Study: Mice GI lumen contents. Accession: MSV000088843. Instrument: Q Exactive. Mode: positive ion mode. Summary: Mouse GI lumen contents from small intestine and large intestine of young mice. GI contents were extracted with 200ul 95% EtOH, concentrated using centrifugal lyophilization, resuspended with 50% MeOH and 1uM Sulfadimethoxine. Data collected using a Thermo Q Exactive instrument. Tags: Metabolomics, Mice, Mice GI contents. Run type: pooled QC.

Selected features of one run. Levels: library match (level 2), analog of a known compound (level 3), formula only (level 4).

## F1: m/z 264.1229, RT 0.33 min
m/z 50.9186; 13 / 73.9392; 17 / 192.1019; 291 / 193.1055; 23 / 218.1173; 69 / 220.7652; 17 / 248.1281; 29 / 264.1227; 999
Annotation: The ion is C14H18NO4+.
Peak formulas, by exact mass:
192.1019 C11H14NO2+ (C3H4O2 lost)
218.1173 C13H16NO2+ (CH2O2 lost)
264.1227 precursor

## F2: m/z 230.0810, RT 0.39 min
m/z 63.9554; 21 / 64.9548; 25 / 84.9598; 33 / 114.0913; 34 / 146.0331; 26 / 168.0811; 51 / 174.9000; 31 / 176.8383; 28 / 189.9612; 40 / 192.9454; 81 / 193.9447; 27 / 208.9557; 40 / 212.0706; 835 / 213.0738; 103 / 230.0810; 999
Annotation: Ion C13H12NO3+, likely [M+H]+ of C13H11NO3; structure open.
Peak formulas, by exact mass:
168.0811 C12H10N+ (CH2O3 lost)
212.0706 C13H10NO2+ (H2O lost)
230.0810 precursor

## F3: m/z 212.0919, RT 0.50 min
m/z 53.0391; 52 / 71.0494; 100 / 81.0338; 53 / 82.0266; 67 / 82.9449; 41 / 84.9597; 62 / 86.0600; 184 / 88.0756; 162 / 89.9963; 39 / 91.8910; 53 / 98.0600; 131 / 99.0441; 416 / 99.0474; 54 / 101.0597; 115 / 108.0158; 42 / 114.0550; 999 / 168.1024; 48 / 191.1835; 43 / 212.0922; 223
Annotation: The ion is C10H14NO4+.
Peak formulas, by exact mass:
53.0391 C4H5+
71.0494 C4H7O+
81.0338 C5H5O+
86.0600 C4H8NO+
88.0756 C4H10NO+
98.0600 C5H8NO+
99.0441 C5H7O2+
101.0597 C5H9O2+
114.0550 C5H8NO2+ (C5H6O2 lost)
168.1024 C9H14NO2+ (CO2 lost)
212.0922 precursor

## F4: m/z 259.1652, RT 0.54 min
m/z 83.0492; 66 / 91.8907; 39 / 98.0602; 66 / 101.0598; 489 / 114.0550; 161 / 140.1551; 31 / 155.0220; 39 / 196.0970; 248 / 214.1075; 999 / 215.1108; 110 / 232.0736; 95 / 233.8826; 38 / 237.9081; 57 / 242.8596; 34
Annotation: The ion is C12H23N2O4+.
Peak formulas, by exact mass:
83.0492 C5H7O+
98.0602 C5H8NO+
101.0598 C5H9O2+
114.0550 C5H8NO2+
196.0970 C10H14NO3+ (C2H9NO lost)
214.1075 C10H16NO4+ (C2H7N lost)

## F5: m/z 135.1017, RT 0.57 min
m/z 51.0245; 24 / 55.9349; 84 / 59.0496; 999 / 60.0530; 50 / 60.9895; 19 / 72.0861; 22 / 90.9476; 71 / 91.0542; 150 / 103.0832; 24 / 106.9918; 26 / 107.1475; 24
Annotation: Ion C6H15O3+, likely [M+H]+ of C6H14O3; structure open. Class: Organooxygen compounds.
Structure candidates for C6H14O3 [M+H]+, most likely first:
44% Diglyme, COCCOCCOC
4% poly(propylene glycol) macromolecule, CC(O)COC(C)CO
52% other
Peak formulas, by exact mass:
59.0496 C3H7O+ (C3H8O2 lost)

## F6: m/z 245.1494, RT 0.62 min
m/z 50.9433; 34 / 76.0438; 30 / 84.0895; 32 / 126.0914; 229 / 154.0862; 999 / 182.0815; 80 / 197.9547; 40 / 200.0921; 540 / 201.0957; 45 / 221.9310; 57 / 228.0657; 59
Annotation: The ion is C11H21N2O4+.
Peak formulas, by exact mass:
126.0914 C7H12NO+
154.0862 C8H12NO2+ (C3H9NO2 lost)
182.0815 C9H12NO3+ (C2H9NO lost)
200.0921 C9H14NO4+ (C2H7N lost)

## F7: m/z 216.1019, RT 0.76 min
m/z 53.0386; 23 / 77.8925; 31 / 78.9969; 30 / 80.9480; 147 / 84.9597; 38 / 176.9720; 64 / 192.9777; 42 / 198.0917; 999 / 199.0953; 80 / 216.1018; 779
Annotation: Ion C13H14NO2+, likely [M+H]+ of C13H13NO2; structure open.
Peak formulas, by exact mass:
198.0917 C13H12NO+ (H2O lost)
216.1018 precursor

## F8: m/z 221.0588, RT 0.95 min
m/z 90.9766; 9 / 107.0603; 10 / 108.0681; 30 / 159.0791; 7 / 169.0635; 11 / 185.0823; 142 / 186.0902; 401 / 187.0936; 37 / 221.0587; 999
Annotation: Ion C10H10ClN4+, likely [M+H]+ of C10H9ClN4; structure open.
Structure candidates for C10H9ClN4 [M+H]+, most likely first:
25% 4-N-(6-chloropyridazin-3-yl)benzene-1,4-diamine, Nc1ccc(Nc2ccc(Cl)nn2)cc1
4% 4-N-(5-chloropyrimidin-2-yl)benzene-1,4-diamine, Nc1ccc(Nc2ncc(Cl)cn2)cc1
3% Nc1ccc(Nc2nccc(Cl)n2)cc1 (in silico)
68% other
Peak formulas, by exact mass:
185.0823 C10H9N4+ (HCl lost)
186.0902 C10H10N4+•
221.0587 precursor

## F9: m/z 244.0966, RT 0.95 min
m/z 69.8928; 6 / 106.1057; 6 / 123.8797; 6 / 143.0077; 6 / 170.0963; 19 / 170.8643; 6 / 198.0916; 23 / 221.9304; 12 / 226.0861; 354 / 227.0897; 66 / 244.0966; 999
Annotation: Ion C14H14NO3+, likely [M+H]+ of C14H13NO3; structure open.
Structure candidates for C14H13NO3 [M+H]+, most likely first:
10% Pyrenoline B, Cc1cc2cc3c(c(O)c2cn1)C(=O)CCC3O
5% O=C1C=C2C=CC(O)CC23c2ccoc2CCN13
85% other
Peak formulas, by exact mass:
170.0963 C12H12N+ (C2H2O3 lost)
198.0916 C13H12NO+ (CH2O2 lost)
226.0861 C14H12NO2+ (H2O lost)
244.0966 precursor

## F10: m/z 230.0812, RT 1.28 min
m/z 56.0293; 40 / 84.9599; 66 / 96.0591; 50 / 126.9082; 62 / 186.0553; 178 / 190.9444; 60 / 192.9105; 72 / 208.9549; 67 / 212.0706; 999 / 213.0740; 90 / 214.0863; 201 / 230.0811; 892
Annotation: The ion is C13H12NO3+.
Peak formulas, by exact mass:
186.0553 C11H8NO2+ (C2H4O lost)
212.0706 C13H10NO2+ (H2O lost)
230.0811 precursor

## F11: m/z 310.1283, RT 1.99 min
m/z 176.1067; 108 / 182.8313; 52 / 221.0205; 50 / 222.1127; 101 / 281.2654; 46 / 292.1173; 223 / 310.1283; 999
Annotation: Tentative composition C15H20NO6+.
Structure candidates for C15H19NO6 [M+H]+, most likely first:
16% COc1c(C)cc(CC(NC(C)=O)(C(=O)O)C(=O)O)cc1C
3% 2-acetamido-2-[3-(4-methoxyphenyl)propyl]propanedioic acid, COc1ccc(CCCC(NC(C)=O)(C(=O)O)C(=O)O)cc1
81% other
Peak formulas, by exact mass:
176.1067 C11H14NO+
222.1127 C12H16NO3+ (C3H4O3 lost)
292.1173 C15H18NO5+ (H2O lost)
310.1283 precursor

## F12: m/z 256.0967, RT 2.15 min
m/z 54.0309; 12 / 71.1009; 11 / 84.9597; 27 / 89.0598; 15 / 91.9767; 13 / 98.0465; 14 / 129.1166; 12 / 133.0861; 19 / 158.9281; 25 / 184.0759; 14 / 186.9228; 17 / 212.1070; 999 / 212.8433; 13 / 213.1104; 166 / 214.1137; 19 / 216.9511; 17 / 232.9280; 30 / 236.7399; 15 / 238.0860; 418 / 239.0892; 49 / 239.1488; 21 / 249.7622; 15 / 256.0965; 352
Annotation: Ion C15H14NO3+, likely [M+H]+ of C15H13NO3; structure open.
Peak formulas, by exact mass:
212.1070 C14H14NO+ (CO2 lost)
238.0860 C15H12NO2+ (H2O lost)
256.0965 precursor

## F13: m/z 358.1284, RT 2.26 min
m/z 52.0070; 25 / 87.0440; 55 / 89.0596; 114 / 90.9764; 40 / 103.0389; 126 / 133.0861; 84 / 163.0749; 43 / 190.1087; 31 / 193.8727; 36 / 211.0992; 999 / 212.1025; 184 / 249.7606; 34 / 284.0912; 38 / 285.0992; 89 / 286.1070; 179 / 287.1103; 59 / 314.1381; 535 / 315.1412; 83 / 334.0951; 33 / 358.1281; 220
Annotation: C19H20NO6+ fits the precursor and fragments; [M+H]+ of C19H19NO6. Structure not assigned.
Peak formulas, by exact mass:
87.0440 C4H7O2+
89.0596 C4H9O2+
103.0389 C4H7O3+
133.0861 C6H13O3+
163.0749 C10H11O2+
211.0992 C14H13NO+•
286.1070 C16H16NO4+ (C3H4O2 lost)
314.1381 C18H20NO4+ (CO2 lost)
358.1281 precursor

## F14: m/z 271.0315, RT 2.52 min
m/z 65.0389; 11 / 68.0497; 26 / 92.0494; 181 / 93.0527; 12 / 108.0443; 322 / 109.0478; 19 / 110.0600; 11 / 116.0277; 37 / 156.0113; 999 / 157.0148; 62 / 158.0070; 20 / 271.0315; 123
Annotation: [M+H]+, C9H10N4O2S2, Nc1ccc(S(=O)(=O)Nc2nnc(C)s2)cc1, sulfamethizole [level 2].
Peak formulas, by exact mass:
92.0494 C6H6N+ from *c1ccc(N)cc1
108.0443 C6H6NO+
116.0277 C3H6N3S+
156.0113 C6H6NO2S+ from *S(=O)(=O)c1ccc(N)cc1
271.0315 precursor

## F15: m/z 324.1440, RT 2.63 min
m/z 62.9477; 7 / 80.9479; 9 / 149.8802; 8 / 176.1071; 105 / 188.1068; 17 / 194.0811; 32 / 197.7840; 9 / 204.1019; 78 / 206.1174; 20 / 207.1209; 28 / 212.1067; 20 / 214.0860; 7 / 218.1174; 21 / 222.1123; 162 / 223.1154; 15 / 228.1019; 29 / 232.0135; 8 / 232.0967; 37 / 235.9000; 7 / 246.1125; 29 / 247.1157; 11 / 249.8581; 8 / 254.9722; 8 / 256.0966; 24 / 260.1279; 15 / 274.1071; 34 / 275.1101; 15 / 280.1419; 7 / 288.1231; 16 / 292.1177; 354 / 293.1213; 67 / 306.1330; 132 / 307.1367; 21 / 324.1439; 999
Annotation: Ion C16H22NO6+, likely [M+H]+ of C16H21NO6; structure open.
Peak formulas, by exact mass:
176.1071 C11H14NO+
188.1068 C12H14NO+
194.0811 C10H12NO3+
204.1019 C12H14NO2+
206.1174 C12H16NO2+
212.1067 C14H14NO+
218.1174 C13H16NO2+
222.1123 C12H16NO3+
228.1019 C14H14NO2+ (C2H8O4 lost)
232.0967 C13H14NO3+ (C3H8O3 lost)
246.1125 C14H16NO3+ (C2H6O3 lost)
256.0966 C15H14NO3+ (CH8O3 lost)
260.1279 C15H18NO3+ (CH2O2 + H2O lost)
274.1071 C15H16NO4+ (CH6O2 lost)
288.1231 C16H18NO4+ (2 H2O lost)
292.1177 C15H18NO5+ (CH4O lost)
306.1330 C16H20NO5+ (H2O lost)
324.1439 precursor

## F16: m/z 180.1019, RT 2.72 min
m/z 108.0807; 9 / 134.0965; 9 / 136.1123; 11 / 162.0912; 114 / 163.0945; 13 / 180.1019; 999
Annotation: Ion C10H14NO2+, likely [M+H]+ of C10H13NO2; structure open.
Peak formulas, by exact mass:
108.0807 C7H10N+ (C3H4O2 lost)
134.0965 C9H12N+ (CH2O2 lost)
136.1123 C9H14N+ (CO2 lost)
162.0912 C10H12NO+ (H2O lost)
180.1019 precursor

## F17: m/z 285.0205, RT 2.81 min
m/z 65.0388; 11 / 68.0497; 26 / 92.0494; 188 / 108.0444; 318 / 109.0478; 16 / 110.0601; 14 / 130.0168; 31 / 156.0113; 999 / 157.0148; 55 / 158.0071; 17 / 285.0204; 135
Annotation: Neutral formula C10H9ClN4O2S ([M+H]+); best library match Sulfachloropyridazine, SMILES Nc1ccc(S(=O)(=O)Nc2ccc(Cl)nn2)cc1. The isomer Sulfaclozine (Nc1ccc(S(=O)(=O)Nc2cncc(Cl)n2)cc1) fits about as well.
Peak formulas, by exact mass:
65.0388 C5H5+
68.0497 C4H6N+
92.0494 C6H6N+
108.0444 C6H6NO+
110.0601 C6H8NO+
130.0168 C4H5ClN3+
156.0113 C6H6NO2S+
285.0204 precursor

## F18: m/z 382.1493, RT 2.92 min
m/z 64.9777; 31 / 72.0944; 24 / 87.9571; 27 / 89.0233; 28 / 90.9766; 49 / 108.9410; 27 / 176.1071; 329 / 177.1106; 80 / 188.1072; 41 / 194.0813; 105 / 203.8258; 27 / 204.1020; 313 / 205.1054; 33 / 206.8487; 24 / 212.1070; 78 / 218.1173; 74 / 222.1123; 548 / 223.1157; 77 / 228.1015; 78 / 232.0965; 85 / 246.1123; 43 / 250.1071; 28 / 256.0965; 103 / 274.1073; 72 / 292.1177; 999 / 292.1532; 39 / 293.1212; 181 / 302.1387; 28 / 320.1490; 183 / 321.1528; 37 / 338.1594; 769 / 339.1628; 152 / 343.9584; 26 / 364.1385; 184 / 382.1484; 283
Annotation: The ion is C18H24NO8+.
Peak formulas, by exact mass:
176.1071 C11H14NO+
188.1072 C12H14NO+
194.0813 C10H12NO3+
204.1020 C12H14NO2+
212.1070 C14H14NO+
218.1173 C13H16NO2+
222.1123 C12H16NO3+
228.1015 C14H14NO2+
232.0965 C13H14NO3+
246.1123 C14H16NO3+
256.0965 C15H14NO3+
274.1073 C15H16NO4+
292.1177 C15H18NO5+ (C3H6O3 lost)
320.1490 C17H22NO5+ (CH2O3 lost)
338.1594 C17H24NO6+ (CO2 lost)
364.1385 C18H22NO7+ (H2O lost)
382.1484 precursor
